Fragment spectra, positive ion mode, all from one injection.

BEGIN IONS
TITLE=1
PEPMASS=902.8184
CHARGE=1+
55.0548 19 C4H7+
57.0703 17 C4H9+
67.0551 32 C5H7+
69.0702 47 C5H9+
81.0700 45 C6H9+
83.0856 38 C6H11+
95.0856 55 C7H11+
97.1012 31 C7H13+
109.1013 30 C8H13+
121.1012 29 C9H13+
135.1172 27 C10H15+
265.2522 17 C18H33O+
603.5349 100 C39H71O4+
604.5383 45
END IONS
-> [M+NH4]+ of TG 54:3, C57H104O6 (rule-based lipid annotation). Observed at 7.6 min.

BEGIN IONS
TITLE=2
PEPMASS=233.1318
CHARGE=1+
84.9606 3
88.0223 4
91.0542 45 C7H7+ loss of C11H10
92.0583 4
105.0699 28 C8H9+ loss of C10H8
117.0700 21 C9H9+ loss of C9H8
155.0872 7
191.0860 13 C15H11+ loss of C3H6
204.0958 3
205.1016 18 C16H13+ loss of C2H4
210.9535 4
218.1089 15 C17H14+•
219.1154 3
233.1325 100 C18H17+ (precursor)
END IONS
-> Composition C18H17+; not identified further. Observed at 3.8 min.
Chance of each structure: C=CC=C1c2ccccc2CCc2ccccc21 as [M+H]+ 0.11 | OCCC=C1c2ccccc2CCc2ccccc21 as [M+H-H2O]+ 0.03 | other 0.86

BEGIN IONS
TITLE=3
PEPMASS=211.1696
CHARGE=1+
55.0552 29 C4H7+ loss of C9H16O2
67.0551 30 C5H7+ loss of C8H16O2
69.0703 35 C5H9+ loss of C8H14O2
81.0701 50 C6H9+ loss of C7H14O2
83.0857 43 C6H11+ loss of C7H12O2
88.0766 31
93.0709 25 C7H9+ loss of C6H14O2
95.0856 100 C7H11+ loss of C6H12O2
97.1012 44 C7H13+ loss of C6H10O2
107.0868 20
109.1013 57 C8H13+ loss of C5H10O2
119.0871 29
133.1015 37 C10H13+ loss of C3H10O2
175.1488 58 C13H19+ loss of 2 H2O
END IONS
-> Composition C13H23O2+; not identified further. Observed at 4.1 min.

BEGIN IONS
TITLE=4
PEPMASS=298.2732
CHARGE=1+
57.0704 48 C4H9+
67.0546 44 C5H7+
69.0702 75 C5H9+
71.0858 47 C5H11+
81.0700 92 C6H9+
83.0856 80 C6H11+
95.0855 100 C7H11+
97.1012 73 C7H13+
109.1013 62 C8H13+ loss of C10H23NO2
121.1013 33 C9H13+ loss of C9H23NO2
123.1169 35 C9H15+ loss of C9H21NO2
133.1015 33 C10H13+ loss of C8H23NO2
245.2263 41 C18H29+ loss of 2 H2O + NH3
263.2365 43 C18H31O+ loss of H2O + NH3
END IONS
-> Composition C18H36NO2+; not identified further. May be an in-source fragment. Observed at 5.4 min.

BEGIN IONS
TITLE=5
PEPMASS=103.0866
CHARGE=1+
55.0184 6 C3H3O+ loss of CH8N2
56.0500 14 C3H6N+ loss of CH5NO
58.0656 16 C3H8N+ loss of CH3NO
59.0608 100 C2H7N2+ loss of C2H4O
60.0448 18 C2H6NO+ loss of C2H5N
60.0642 9
60.0812 54 C3H10N+ loss of HNCO
61.0400 8
62.9294 7
64.0186 18
85.0761 6 C4H9N2+ loss of H2O
86.0601 5 C4H8NO+ loss of NH3
86.0965 5
103.0866 5 C4H11N2O+ (precursor)
END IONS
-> C4H11N2O+; most likely C4H10N2O as [M+H]+. No structure assigned. Observed at 5.8 min.

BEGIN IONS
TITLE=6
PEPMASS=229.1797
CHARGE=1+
57.0708 5 C4H9+ loss of C9H16O3
59.0498 2
67.0546 51 C5H7+ loss of C8H18O3
81.0708 5 C6H9+ loss of C7H16O3
83.0864 5 C6H11+ loss of C7H14O3
95.0856 8 C7H11+ loss of C6H14O3
109.1013 100 C8H13+ loss of C5H12O3
110.1059 12
111.0818 4
119.0859 8 C9H11+ loss of C4H14O3
137.0982 5
155.1088 18
173.1175 51 C9H17O3+ loss of C4H8
174.1232 5
END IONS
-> C13H25O3+; most likely C13H24O3 as [M+H]+. No structure assigned. Observed at 5.2 min.
Chance of each structure for C13H24O3 [M+H]+: butyl 8-oxononanoate, CCCCOC(=O)CCCCCCC(C)=O 0.11 | 5-(butoxymethyl)-3-butyloxolan-2-one, CCCCOCC1CC(CCCC)C(=O)O1 0.03 | other 0.86

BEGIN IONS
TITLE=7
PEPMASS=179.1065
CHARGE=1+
58.0656 27
67.0546 22 C5H7+ loss of C6H8O2
91.0542 81 C7H7+ loss of C4H8O2
95.0491 37 C6H7O+ loss of C5H8O
105.0700 40 C8H9+ loss of C3H6O2
117.0701 28 C9H9+ loss of C2H6O2
119.0494 52 C8H7O+ loss of C3H8O
119.0858 42 C9H11+ loss of C2H4O2
133.1013 100 C10H13+ loss of CH2O2
135.0804 22 C9H11O+ loss of C2H4O
143.0858 32 C11H11+ loss of 2 H2O
151.1120 20 C10H15O+ loss of CO
161.0962 64 C11H13O+ loss of H2O
179.1092 49
END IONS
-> Composition C11H15O2+; not identified further. Observed at 4.2 min.

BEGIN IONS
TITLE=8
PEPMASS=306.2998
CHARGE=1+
57.0704 92 C4H9+
67.0546 17 C5H7+
69.0702 15 C5H9+
71.0858 100 C5H11+
81.0701 26 C6H9+
85.1013 64 C6H13+
89.0597 45
95.0857 31 C7H11+
107.0704 81 C4H11O3+ loss of C13H29N
109.1013 29 C8H13+ loss of C9H27NO3
121.1015 18 C9H13+ loss of C8H27NO3
123.1185 17
133.1016 14
291.2680 15
END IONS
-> C17H40NO3+; most likely C17H36O3 as [M+NH4]+. No structure assigned. Observed at 5.6 min.
Chance of each structure for C17H36O3 [M+NH4]+: 2-(2-tridecoxyethoxy)ethanol, CCCCCCCCCCCCCOCCOCCO 0.16 | other 0.84

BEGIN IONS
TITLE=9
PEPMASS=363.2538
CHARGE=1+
69.0701 49 C5H9+
79.0545 61 C6H7+
81.0701 87 C6H9+
91.0543 68 C7H7+
93.0700 100 C7H9+
95.0856 79 C7H11+
105.0699 68 C8H9+
119.0859 76 C9H11+
121.1011 61 C9H13+
131.0856 87 C10H11+
133.1016 54 C10H13+
145.1031 62
147.1172 47 C11H15+
159.1168 47 C12H15+
END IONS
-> Composition C22H35O4+; not identified further. Observed at 5.0 min.

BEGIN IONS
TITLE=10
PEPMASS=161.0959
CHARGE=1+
60.0813 26
84.9605 19
91.0542 86 C7H7+ loss of C4H6O
103.0391 39
105.0339 10 C7H5O+ loss of C4H8
105.0700 34 C8H9+ loss of C3H4O
116.9676 41
117.0700 100 C9H9+ loss of C2H4O
119.0863 9 C9H11+ loss of C2H2O
128.0634 16
133.1030 27
139.9824 69
143.0858 39 C11H11+ loss of H2O
161.0962 78 C11H13O+ (precursor)
END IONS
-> Composition C11H13O+; not identified further. Observed at 4.2 min.

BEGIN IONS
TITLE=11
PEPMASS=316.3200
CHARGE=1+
57.0704 11 C4H9+
70.0654 4 C4H8N+
71.0858 10 C5H11+
81.0698 1
85.1013 5 C6H13+
88.0757 14 C4H10NO+
89.0791 1
93.0698 1
99.0804 1
102.0913 1 C5H12NO+
106.0863 33 C4H12NO2+
107.0905 1
151.1120 1
316.3205 100 C19H42NO2+ (precursor)
END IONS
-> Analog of 2,2'-(Tetradecylimino)diethanol (CCCCCCCCCCCCCCN(CCO)CCO); mass difference +14.0157, +CH2. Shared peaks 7, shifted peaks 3. That gives C19H41NO2 ([M+H]+). The link is tentative. Observed at 4.9 min.

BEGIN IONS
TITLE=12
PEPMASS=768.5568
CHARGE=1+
57.0704 10 C4H9+
67.0546 6 C5H7+
71.0859 9 C5H11+
81.0700 9 C6H9+
85.1013 6 C6H13+
86.0965 19 C5H12N+
91.0543 5 C7H7+
95.0856 11 C7H11+
146.9820 15
184.0737 100 C5H15NO4P+
185.0772 6
341.3051 14 C21H41O3+
627.5349 13 C41H71O4+ loss of C2H8NO4P
628.5384 7
END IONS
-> Composition C43H79NO8P+; not identified further. Observed at 5.6 min.

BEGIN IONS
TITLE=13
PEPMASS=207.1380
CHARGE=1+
84.9597 99
107.0868 35
109.0649 100 C7H9O+ loss of C6H10O
111.0807 74 C7H11O+ loss of C6H8O
119.0866 22 C9H11+ loss of C4H8O2
121.1027 26
123.0812 19 C8H11O+ loss of C5H8O
143.9990 33
147.1171 59 C11H15+ loss of C2H4O2
149.0963 47 C10H13O+ loss of C3H6O
165.1277 47 C11H17O+ loss of C2H2O
171.1192 30
189.1305 37
207.1412 40
END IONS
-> Composition C13H19O2+; not identified further. Observed at 3.8 min.
Chance of each structure for C13H18O2 [M+H]+: 4-Oxo-b-ionone, CC(=O)C=CC1=C(C)C(=O)CCC1(C)C 0.06 | CC1=CCC2(O1)C(C)=CC(=O)CC2(C)C 0.04 | 3,5,5-trimethyl-4-[(E)-3-oxobut-1-enyl]cyclohex-3-en-1-one, CC(=O)C=CC1=C(C)CC(=O)CC1(C)C 0.04 | other 0.86

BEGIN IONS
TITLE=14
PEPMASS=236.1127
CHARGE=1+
55.9352 7
57.0343 6 C3H5O+ loss of C6H13NO5
57.0709 5 C4H9+ loss of C5H9NO6
90.9772 5
120.0810 27
159.0653 100 C7H11O4+ loss of C2H7NO2
160.0700 7
171.2016 4
172.9538 5
183.9144 9
192.1051 9
196.0620 8
201.9260 16
213.9229 43
END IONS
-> Composition C9H18NO6+; not identified further. Observed at 2.6 min.

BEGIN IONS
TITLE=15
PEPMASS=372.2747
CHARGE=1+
67.0546 37 C5H7+
79.0543 31 C6H7+
81.0708 40 C6H9+
91.0542 70 C7H7+
93.0700 46 C7H9+
105.0711 34
117.0700 54 C9H9+
119.0857 45 C9H11+
131.0858 36 C10H11+
133.1013 99 C10H13+
143.0856 38 C11H11+
161.0961 100 C11H13O+
179.1068 45 C11H15O2+ loss of C9H23NO3
301.2156 73 C20H29O2+ loss of H9NO3
END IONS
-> C20H38NO5+; most likely C20H34O5 as [M+NH4]+. No structure assigned. Observed at 4.3 min.

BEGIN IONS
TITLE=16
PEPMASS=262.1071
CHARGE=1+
57.0707 2
84.9605 2
91.0542 11 C7H7+ loss of C7H9NO4
116.0538 2
137.0474 3
138.0565 2
156.0828 6
173.0846 2
174.0932 3
198.0935 4
216.1021 100 C13H14NO2+ loss of CH2O2
217.0775 2
217.0865 3
217.1050 21
END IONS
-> C14H16NO4+; most likely C14H15NO4 as [M+H]+. No structure assigned. Observed at 3.1 min.

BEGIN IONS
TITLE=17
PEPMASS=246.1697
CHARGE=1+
109.1013 100 C8H13+ loss of C4H11NO4
110.1047 10
123.1170 28 C9H15+ loss of C3H9NO4
124.0870 9
127.1119 82 C8H15O+ loss of C4H9NO3
137.0964 15 C9H13O+ loss of C3H11NO3
155.1067 13 C9H15O2+ loss of C3H9NO2
161.0963 10 C11H13O+ loss of CH11NO3
173.1175 28 C9H17O3+ loss of C3H7NO
179.1068 42 C11H15O2+ loss of CH9NO2
197.1176 80 C11H17O3+ loss of CH7NO
198.1208 12
205.0991 9
211.1331 24 C12H19O3+ loss of H2O + NH3
END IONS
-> C12H24NO4+; most likely C12H20O4 as [M+NH4]+. No structure assigned. Likely class: Keto acids and derivatives. Observed at 3.4 min.

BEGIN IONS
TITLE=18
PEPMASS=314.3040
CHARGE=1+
57.0704 12 C4H9+
81.0700 9 C6H9+
86.0601 9 C4H8NO+
95.0855 8 C7H11+
97.0648 8 C6H9O+
100.0757 16 C5H10NO+
104.1071 8 C5H14NO+
106.0863 10 C4H12NO2+
149.0599 8
184.0741 10
255.2318 10 C16H31O2+ loss of C3H9N
296.2940 100 C19H38NO+ loss of H2O
297.2974 28
314.3049 37 C19H40NO2+ (precursor)
END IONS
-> Composition C19H40NO2+; not identified further. Observed at 5.1 min.

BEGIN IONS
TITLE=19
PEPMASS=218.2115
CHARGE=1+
57.0708 2 C4H9+ loss of C8H19NO2
70.0660 3
71.0862 1 C5H11+ loss of C7H17NO2
88.0757 10
102.0925 3
106.0864 6
154.9434 2
172.9529 9
177.0926 1
190.9637 5
194.9438 5
200.2014 6 C12H26NO+ loss of H2O
203.1468 1
218.2116 100 C12H28NO2+ (precursor)
END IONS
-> Composition C12H28NO2+; not identified further. Observed at 2.9 min.

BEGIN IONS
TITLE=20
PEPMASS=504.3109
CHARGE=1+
62.0605 51 C2H8NO+
67.0546 17 C5H7+
69.0702 13 C5H9+
81.0700 24 C6H9+
93.0699 23 C7H9+
95.0856 20 C7H11+
104.1071 32 C5H14NO+
107.0856 13 C8H11+
109.1013 12 C8H13+
121.1012 13 C9H13+
184.0736 17 C5H15NO4P+
195.0034 12
363.2894 100 C23H39O3+ loss of C2H8NO4P
364.2932 33
END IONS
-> Composition C25H47NO7P+; not identified further. Observed at 5.2 min.

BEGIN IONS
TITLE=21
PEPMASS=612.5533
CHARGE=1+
57.0704 37 C4H9+
69.0702 29 C5H9+
71.0858 33 C5H11+
81.0700 33 C6H9+
83.0856 34 C6H11+
85.1013 20 C6H13+
87.0440 22 C4H7O2+
95.0855 42 C7H11+
97.1012 21 C7H13+
109.1013 22 C8H13+
313.2729 100 C19H37O3+
314.2761 23
339.2893 81 C21H39O3+
577.5187 30 C37H69O4+ loss of H2O + NH3
END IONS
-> [M+NH4]+ of DG 16:0_18:1, C37H70O5 (rule-based lipid annotation). Observed at 5.9 min.

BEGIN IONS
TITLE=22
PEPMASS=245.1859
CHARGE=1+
55.0547 5 C4H7+ loss of C8H18N2O3
72.0810 100 C4H10N+ loss of C8H15NO3
73.0843 5
85.0291 2
86.0965 32 C5H12N+ loss of C7H13NO3
87.1006 2
124.0872 3
146.1177 61 C7H16NO2+ loss of C5H9NO
147.1211 5
152.0706 13
185.1651 3
245.1855 6 C12H25N2O3+ (precursor)
END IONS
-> C12H25N2O3+; most likely C12H24N2O3 as [M+H]+. No structure assigned. Observed at 2.3 min.

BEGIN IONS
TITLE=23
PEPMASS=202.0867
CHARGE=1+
69.0338 2
84.0808 1
106.0653 2
112.1122 11
129.1388 14
133.0524 6
134.0603 100 C8H8NO+ loss of C4H4O
135.0637 10
146.0605 4 C9H8NO+ loss of C3H4O
159.0681 3
174.0915 22 C11H12NO+ loss of CO
175.0953 3
184.0760 4
202.0866 86 C12H12NO2+ (precursor)
END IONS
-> Composition C12H12NO2+; not identified further. Observed at 2.6 min.

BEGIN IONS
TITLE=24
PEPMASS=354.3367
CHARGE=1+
55.0547 31 C4H7+
57.0703 46 C4H9+
67.0546 36 C5H7+
69.0702 90 C5H9+
71.0858 35 C5H11+
81.0700 81 C6H9+
83.0856 98 C6H11+
95.0855 91 C7H11+
97.1012 100 C7H13+
109.1012 53 C8H13+
111.1169 43 C8H15+
121.1013 32 C9H13+
123.1169 30 C9H15+
319.2991 41 C22H39O+ loss of H2O + NH3
END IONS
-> Composition C22H44NO2+; not identified further. Observed at 5.8 min.

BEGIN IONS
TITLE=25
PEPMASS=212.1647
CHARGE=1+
67.0551 29 C5H7+ loss of C7H15NO2
69.0704 51 C5H9+ loss of C7H13NO2
81.0700 43 C6H9+ loss of C6H13NO2
83.0857 59 C6H11+ loss of C6H11NO2
88.0758 53 C4H10NO+ loss of C8H12O
93.0697 37 C7H9+ loss of C5H13NO2
95.0866 31 C7H11+ loss of C5H11NO2
107.0857 37 C8H11+ loss of C4H11NO2
109.1024 30 C8H13+ loss of C4H9NO2
121.1027 30
149.1328 100 C11H17+ loss of CH5NO2
166.1593 84 C11H20N+ loss of CH2O2
167.1454 31
212.1644 83 C12H22NO2+ (precursor)
END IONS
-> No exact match. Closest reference: Dodecanedioic acid, O=C(O)CCCCCCCCCCC(=O)O ([M+H-H2O]+ 213.1485), shifted by -0.9840 (+HN -O). 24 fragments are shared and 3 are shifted. Ion formula C12H22NO2+. The scaffold is a hypothesis. Observed at 3.5 min.

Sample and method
Source: Mus musculus
Mass spectrometer: Q-Exactive
Preparation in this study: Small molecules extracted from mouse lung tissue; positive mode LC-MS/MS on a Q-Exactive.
Treatment: air control
Time: 6 weeks
Material: lung tissue
Medium: high-fat diet
Latitude and longitude as deposited: 32.84 N, 117.26 W
Genotype: LDLR knockout
Method: positive mode LC-MS/MS, Q-Exactive
Setting: On counter
Project: Mouse Lung Tissue Extract
Repository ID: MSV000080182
